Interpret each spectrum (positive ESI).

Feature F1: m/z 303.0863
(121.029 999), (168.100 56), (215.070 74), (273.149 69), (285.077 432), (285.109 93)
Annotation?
C16H15O6+; most likely C16H14O6 as [M+H]+. No structure assigned. Estimated probability 0.86. It comes off at 3.5 min.

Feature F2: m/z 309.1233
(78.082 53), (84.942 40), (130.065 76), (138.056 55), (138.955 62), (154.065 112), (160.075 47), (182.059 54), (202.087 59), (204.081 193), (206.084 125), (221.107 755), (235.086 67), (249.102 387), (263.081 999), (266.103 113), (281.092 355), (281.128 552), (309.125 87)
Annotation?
C18H17N2O3+; most likely C18H16N2O3 as [M+H]+. No structure assigned. Estimated probability 0.77. It comes off at 3.7 min.

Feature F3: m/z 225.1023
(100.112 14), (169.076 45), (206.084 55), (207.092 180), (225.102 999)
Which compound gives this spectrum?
Composition C14H13N2O+; not identified further. Estimated probability 1.00. It comes off at 4.6 min.

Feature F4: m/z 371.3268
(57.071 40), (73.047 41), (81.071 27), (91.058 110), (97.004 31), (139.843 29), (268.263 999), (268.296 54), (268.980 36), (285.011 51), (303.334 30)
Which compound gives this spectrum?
Composition C21H43N2O3+; not identified further. Estimated probability 1.00. It comes off at 5.0 min.

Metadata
Listed for the study as a whole: Botrytis cinerea, Bacillus subtilis
Mass spectrometer: Q Exactive HF
Method: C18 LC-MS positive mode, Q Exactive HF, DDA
Title: Botrytis-Bacillus - Interaction
Accession: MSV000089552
